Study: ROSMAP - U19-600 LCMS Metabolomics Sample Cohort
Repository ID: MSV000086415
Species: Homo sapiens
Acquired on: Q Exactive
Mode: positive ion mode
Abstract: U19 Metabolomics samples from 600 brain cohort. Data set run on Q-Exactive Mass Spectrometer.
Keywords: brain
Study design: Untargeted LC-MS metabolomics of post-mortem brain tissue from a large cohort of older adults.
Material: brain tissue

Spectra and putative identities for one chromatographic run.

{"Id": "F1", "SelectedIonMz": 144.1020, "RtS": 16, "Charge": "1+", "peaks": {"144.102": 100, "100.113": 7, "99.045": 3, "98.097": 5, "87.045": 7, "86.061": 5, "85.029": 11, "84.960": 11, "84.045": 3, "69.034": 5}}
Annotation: Composition C7H14NO2+; not identified further.
Peaks:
- 144.102 = precursor
- 100.113 = C6H14N+ (loss of CO2)
- 99.045 = C5H7O2+ (loss of C2H7N)
- 98.097 = C6H12N+ (loss of CH2O2)
- 87.045 = C4H7O2+ (loss of C3H7N)
- 86.061 = C4H8NO+ (loss of C3H6O)
- 85.029 = C4H5O2+ (loss of C3H9N)
- 84.045 = C4H6NO+ (loss of C3H8O)
- 69.034 = C4H5O+ (loss of C3H9NO)

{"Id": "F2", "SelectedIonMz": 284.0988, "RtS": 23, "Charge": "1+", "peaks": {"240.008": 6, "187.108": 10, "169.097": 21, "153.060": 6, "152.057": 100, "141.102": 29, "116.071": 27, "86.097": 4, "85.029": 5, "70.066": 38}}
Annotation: C10H14N5O5+; most likely C10H13N5O5 as [M+H]+. No structure assigned. Class: Purine nucleosides.
Candidates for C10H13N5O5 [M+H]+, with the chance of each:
- Guanosine, Nc1nc2c(ncn2C2OC(CO)C(O)C2O)c(=O)[nH]1 18%
- Crotonoside, Nc1nc(O)nc2c1ncn2C1OC(CO)C(O)C1O 4%
- none of these 78%
Peaks:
- 169.097 = C8H13N2O2+
- 152.057 = C5H6N5O+
- 141.102 = C7H13N2O+
- 116.071 = C5H10NO2+
- 85.029 = C4H5O2+
- 70.066 = C4H8N+

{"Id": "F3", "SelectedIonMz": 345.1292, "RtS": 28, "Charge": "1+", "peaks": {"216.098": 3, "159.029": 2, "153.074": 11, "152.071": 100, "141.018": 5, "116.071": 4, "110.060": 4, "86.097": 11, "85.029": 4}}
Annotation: [M+NH4]+ of C14H17NO8: Acetaminophen glucuronide, CC(=O)Nc1ccc(OC2OC(C(=O)O)C(O)C(O)C2O)cc1, or an isomer much like it. Class: Organooxygen compounds.
Candidates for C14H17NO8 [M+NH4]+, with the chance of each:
- Acetaminophen glucuronide, CC(=O)Nc1ccc(OC2OC(C(=O)O)C(O)C(O)C2O)cc1 94%
- none of these 6%
Peaks:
- 152.071 = C8H10NO2+
- 141.018 = C6H5O4+
- 116.071 = C5H10NO2+
- 86.097 = C5H12N+
- 85.029 = C4H5O2+

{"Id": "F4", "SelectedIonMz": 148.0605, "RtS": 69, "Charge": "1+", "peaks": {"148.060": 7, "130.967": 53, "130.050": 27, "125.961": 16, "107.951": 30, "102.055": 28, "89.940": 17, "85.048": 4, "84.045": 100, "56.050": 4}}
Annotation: Composition C5H10NO4+; not identified further. Class: Carboxylic acids and derivatives. Possibly formed in the source.
Peaks:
- 148.060 = precursor
- 130.050 = C5H8NO3+ (loss of H2O)
- 102.055 = C4H8NO2+ (loss of CH2O2)
- 84.045 = C4H6NO+ (loss of CH2O2 + H2O)
- 56.050 = C3H6N+ (loss of C2H4O4)

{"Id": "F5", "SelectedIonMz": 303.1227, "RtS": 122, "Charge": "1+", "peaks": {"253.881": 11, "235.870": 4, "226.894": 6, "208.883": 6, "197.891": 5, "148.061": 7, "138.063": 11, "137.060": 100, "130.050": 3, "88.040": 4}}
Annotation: C17H19O5+; most likely C17H18O5 as [M+H]+. No structure assigned.
Peaks:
- 137.060 = C8H9O2+

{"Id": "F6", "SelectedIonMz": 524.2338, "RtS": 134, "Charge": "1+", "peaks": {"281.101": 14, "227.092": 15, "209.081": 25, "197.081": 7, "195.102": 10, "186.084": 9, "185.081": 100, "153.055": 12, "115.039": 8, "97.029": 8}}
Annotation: Level 3: related to the [M+NH4]+ ion of Kelampayoside A, COc1cc(OC2OC(COC3OCC(O)(CO)C3O)C(O)C(O)C2O)cc(OC)c1OC, with +C2H4 (+28.0313 Da). Formula C22H34O13, [M+NH4]+. The scaffold is a hypothesis.
Peaks:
- 227.092 = C11H15O5+
- 209.081 = C11H13O4+
- 197.081 = C10H13O4+
- 195.102 = C11H15O3+
- 185.081 = C9H13O4+
- 153.055 = C8H9O3+
- 115.039 = C5H7O3+
- 97.029 = C5H5O2+

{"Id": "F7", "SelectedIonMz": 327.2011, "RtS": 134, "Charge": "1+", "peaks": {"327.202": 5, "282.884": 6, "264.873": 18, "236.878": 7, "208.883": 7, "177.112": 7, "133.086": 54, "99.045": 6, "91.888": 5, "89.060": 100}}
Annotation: [M+H]+ of C14H30O8: heptaethylene glycol, OCCOCCOCCOCCOCCOCCOCCO. Class: Organooxygen compounds.
Candidates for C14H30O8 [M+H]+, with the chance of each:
- heptaethylene glycol, OCCOCCOCCOCCOCCOCCOCCO 92%
- none of these 8%
Peaks:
- 327.202 = precursor
- 177.112 = C8H17O4+ (*CCOCCOCCOCCO)
- 133.086 = C6H13O3+ (*CCOCCOCCO)
- 99.045 = C5H7O2+
- 89.060 = C4H9O2+ (*CCOCCO)

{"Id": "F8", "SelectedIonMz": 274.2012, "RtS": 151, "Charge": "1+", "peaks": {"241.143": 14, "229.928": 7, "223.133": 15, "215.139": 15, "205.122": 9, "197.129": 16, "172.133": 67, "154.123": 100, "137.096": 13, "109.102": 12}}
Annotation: Composition C14H28NO4+; not identified further.
Peaks:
- 172.133 = C9H18NO2+
- 154.123 = C9H16NO+
- 137.096 = C9H13O+
- 109.102 = C8H13+

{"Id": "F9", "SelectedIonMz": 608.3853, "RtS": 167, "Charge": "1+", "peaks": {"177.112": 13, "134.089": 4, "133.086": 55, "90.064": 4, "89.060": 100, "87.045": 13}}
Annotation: Tentative: HO-PEG13-OH (C26H54O14, [M+NH4]+), OCCOCCOCCOCCOCCOCCOCCOCCOCCOCCOCCOCCOCCO, or a close isomer.
Peaks:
- 177.112 = C8H17O4+
- 133.086 = C6H13O3+
- 89.060 = C4H9O2+
- 87.045 = C4H7O2+

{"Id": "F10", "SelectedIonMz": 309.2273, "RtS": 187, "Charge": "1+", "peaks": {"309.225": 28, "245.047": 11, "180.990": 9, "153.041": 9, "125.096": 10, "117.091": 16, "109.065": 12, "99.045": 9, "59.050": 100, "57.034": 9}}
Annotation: C15H33O6+; most likely C15H32O6 as [M+H]+. No structure assigned. Class: Organooxygen compounds.
Candidates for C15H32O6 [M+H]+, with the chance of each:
- PPG (5), CC(O)COC(C)COC(C)COC(C)COC(C)CO 12%
- none of these 88%
Peaks:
- 309.225 = precursor
- 153.041 = C4H9O6+
- 125.096 = C8H13O+
- 117.091 = C6H13O2+
- 109.065 = C7H9O+
- 99.045 = C5H7O2+
- 59.050 = C3H7O+
- 57.034 = C3H5O+

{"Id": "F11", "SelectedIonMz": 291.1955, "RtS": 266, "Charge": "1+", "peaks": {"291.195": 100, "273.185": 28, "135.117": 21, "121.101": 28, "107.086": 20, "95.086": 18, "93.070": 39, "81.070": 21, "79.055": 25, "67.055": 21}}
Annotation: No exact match. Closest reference: FA 18:4 ([M+H]+ 277.2162), shifted by +13.9793 (+O -H2). Formula C18H26O3, [M+H]+. Most simply CH2 oxidized to a carbonyl, position undetermined. Treat the relationship as a lead only.
Peaks:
- 291.195 = precursor
- 273.185 = C18H25O2+ (loss of H2O)
- 135.117 = C10H15+
- 121.101 = C9H13+
- 107.086 = C8H11+
- 95.086 = C7H11+
- 93.070 = C7H9+
- 81.070 = C6H9+
- 79.055 = C6H7+
- 67.055 = C5H7+

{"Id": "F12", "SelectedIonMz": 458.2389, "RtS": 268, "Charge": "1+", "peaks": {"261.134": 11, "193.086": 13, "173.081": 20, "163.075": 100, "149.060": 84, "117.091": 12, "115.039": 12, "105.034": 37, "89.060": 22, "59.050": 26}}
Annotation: C22H36NO9+; most likely C22H32O9 as [M+NH4]+. No structure assigned. Class: Benzene and substituted derivatives.
Peaks:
- 261.134 = C12H21O6+
- 193.086 = C11H13O3+
- 173.081 = C8H13O4+
- 163.075 = C10H11O2+
- 149.060 = C9H9O2+
- 117.091 = C6H13O2+
- 115.039 = C5H7O3+
- 105.034 = C7H5O+
- 89.060 = C4H9O2+
- 59.050 = C3H7O+

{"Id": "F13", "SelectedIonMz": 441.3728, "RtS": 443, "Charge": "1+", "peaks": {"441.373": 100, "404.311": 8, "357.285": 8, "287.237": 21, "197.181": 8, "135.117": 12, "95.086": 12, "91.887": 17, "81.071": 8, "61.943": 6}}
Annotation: Composition C30H49O2+; not identified further.
Candidates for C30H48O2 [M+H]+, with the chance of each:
- CC(=O)OC1=C(C)C2=CCC3C(CCC4(C)C(C(C)CCCC(C)C)CCC34)C2(C)CC1 13%
- CC(C)CCCC(C)C1CCC2C3CC=C4CC(O)CC(C=CC=O)C4(C)C3CCC12C 3%
- none of these 84%
Peaks:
- 441.373 = precursor
- 287.237 = C20H31O+
- 135.117 = C10H15+
- 95.086 = C7H11+
- 81.071 = C6H9+

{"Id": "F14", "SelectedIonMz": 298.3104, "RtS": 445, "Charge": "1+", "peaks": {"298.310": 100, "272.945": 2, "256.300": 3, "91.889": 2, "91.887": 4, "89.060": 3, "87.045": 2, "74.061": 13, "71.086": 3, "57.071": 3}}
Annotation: C19H40NO+; most likely C19H39NO as [M+H]+. No structure assigned.
Candidates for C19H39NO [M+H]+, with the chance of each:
- N-hexadecyl-N-methylacetamide, CCCCCCCCCCCCCCCCN(C)C(C)=O 14%
- none of these 86%
Peaks:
- 298.310 = precursor
- 256.300 = C17H38N+ (loss of C2H2O)
- 74.061 = C3H8NO+
- 71.086 = C5H11+
- 57.071 = C4H9+

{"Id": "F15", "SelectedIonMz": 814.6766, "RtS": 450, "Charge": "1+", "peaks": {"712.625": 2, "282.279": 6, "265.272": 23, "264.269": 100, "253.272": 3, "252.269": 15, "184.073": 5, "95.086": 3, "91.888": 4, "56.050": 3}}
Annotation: [M+H]+ of HexCer 41:1;O3, C47H91NO9.
Peaks:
- 282.279 = C18H36NO+
- 264.269 = C18H34N+
- 252.269 = C17H34N+

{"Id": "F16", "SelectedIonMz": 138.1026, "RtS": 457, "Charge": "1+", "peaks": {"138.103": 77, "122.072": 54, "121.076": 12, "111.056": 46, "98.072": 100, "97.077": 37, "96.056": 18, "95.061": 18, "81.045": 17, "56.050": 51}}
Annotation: Composition C7H12N3+; not identified further.
Peaks:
- 138.103 = precursor
- 122.072 = C6H8N3+ (loss of CH4)
- 121.076 = C7H9N2+ (loss of NH3)
- 98.072 = C4H8N3+ (loss of C3H4)
- 97.077 = C5H9N2+ (loss of C2H3N)
- 96.056 = C4H6N3+ (loss of C3H6)
- 95.061 = C5H7N2+ (loss of C2H5N)
- 81.045 = C4H5N2+ (loss of C3H7N)
- 56.050 = C3H6N+ (loss of C4H6N2)

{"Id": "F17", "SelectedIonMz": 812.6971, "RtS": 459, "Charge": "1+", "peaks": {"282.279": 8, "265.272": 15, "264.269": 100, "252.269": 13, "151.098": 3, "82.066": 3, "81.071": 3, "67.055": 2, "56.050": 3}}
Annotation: Fragments are those of a hexosylceramide. Mass fits HexCer 18:1;O2/24:0, C48H93NO8, as [M+H]+.
Peaks:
- 282.279 = C18H36NO+
- 264.269 = C18H34N+
- 252.269 = C17H34N+

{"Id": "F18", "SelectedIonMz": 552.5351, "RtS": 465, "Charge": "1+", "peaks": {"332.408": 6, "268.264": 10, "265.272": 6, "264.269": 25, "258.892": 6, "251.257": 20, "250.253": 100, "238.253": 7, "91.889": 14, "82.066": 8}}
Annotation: C35H70NO3+; most likely C35H69NO3 as [M+H]+. No structure assigned. Class: Sphingolipids.
Peaks:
- 268.264 = C17H34NO+
- 264.269 = C18H34N+
- 250.253 = C17H32N+
- 238.253 = C16H32N+
- 82.066 = C5H8N+

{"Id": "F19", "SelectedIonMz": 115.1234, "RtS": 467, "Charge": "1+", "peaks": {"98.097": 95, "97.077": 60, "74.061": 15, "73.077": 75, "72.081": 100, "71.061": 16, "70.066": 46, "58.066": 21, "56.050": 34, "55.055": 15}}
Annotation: C6H15N2+; most likely C6H14N2 as [M+H]+. No structure assigned.
Peaks:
- 98.097 = C6H12N+ (loss of NH3)
- 73.077 = C3H9N2+ (loss of C3H6)
- 72.081 = C4H10N+ (loss of C2H5N)
- 71.061 = C3H7N2+ (loss of C3H8)
- 70.066 = C4H8N+ (loss of C2H7N)
- 58.066 = C3H8N+ (loss of C3H7N)
- 56.050 = C3H6N+ (loss of C3H9N)
- 55.055 = C4H7+ (loss of C2H8N2)

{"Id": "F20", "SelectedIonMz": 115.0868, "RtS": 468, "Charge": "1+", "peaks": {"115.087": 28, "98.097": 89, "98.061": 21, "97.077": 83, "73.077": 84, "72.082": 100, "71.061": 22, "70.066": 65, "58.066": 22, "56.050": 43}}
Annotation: C5H11N2O+; most likely C5H10N2O as [M+H]+. No structure assigned.
Peaks:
- 115.087 = precursor
- 98.061 = C5H8NO+ (loss of NH3)
- 97.077 = C5H9N2+ (loss of H2O)
- 73.077 = C3H9N2+ (loss of C2H2O)
- 72.082 = C4H10N+ (loss of HNCO)
- 71.061 = C3H7N2+ (loss of C2H4O)
- 70.066 = C4H8N+ (loss of CH3NO)
- 58.066 = C3H8N+ (loss of C2H3NO)
- 56.050 = C3H6N+ (loss of C2H5NO)

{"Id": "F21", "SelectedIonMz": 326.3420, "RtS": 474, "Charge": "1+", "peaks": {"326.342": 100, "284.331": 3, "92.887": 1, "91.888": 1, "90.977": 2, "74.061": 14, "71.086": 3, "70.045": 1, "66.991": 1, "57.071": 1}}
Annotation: C21H44NO+; most likely C21H43NO as [M+H]+. No structure assigned. Class: Carboxylic acids and derivatives.
Candidates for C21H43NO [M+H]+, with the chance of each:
- N-methyl-N-octadecylacetamide, CCCCCCCCCCCCCCCCCCN(C)C(C)=O 48%
- none of these 52%
Peaks:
- 326.342 = precursor
- 284.331 = C19H42N+ (loss of C2H2O)
- 74.061 = C3H8NO+
- 71.086 = C5H11+
- 57.071 = C4H9+

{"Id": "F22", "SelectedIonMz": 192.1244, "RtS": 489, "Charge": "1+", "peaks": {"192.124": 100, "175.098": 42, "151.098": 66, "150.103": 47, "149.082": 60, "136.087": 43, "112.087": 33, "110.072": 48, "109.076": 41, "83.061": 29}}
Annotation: Composition C9H14N5+; not identified further.
Peaks:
- 192.124 = precursor
- 175.098 = C9H11N4+ (loss of NH3)
- 151.098 = C7H11N4+ (loss of C2H3N)
- 150.103 = C8H12N3+ (loss of CH2N2)
- 149.082 = C7H9N4+ (loss of C2H5N)
- 136.087 = C7H10N3+ (loss of C2H4N2)
- 112.087 = C5H10N3+ (loss of C4H4N2)
- 110.072 = C5H8N3+ (loss of C4H6N2)
- 109.076 = C6H9N2+ (loss of C3H5N3)
- 83.061 = C4H7N2+

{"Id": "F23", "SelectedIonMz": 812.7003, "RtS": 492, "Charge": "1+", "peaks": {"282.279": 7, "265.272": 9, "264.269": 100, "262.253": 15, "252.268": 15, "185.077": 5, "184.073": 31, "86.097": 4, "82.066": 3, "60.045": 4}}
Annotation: Lipid: HexCer 18:1;O2/24:0 (C48H93NO8, [M+H]+). Double-bond positions are not determined.
Peaks:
- 282.279 = C18H36NO+
- 264.269 = C18H34N+
- 262.253 = C18H32N+
- 252.268 = C17H34N+

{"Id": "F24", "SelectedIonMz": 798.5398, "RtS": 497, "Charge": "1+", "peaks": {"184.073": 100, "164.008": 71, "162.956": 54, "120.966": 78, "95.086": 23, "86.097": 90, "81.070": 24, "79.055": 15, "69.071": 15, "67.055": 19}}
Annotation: Composition C45H78NNaO7P+; not identified further. Class: Glycerophospholipids. This ion alone may not settle the call.
Peaks:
- 164.008 = C2H8NNaO4P+
- 95.086 = C7H11+
- 86.097 = C5H12N+
- 81.070 = C6H9+
- 79.055 = C6H7+
- 69.071 = C5H9+
- 67.055 = C5H7+
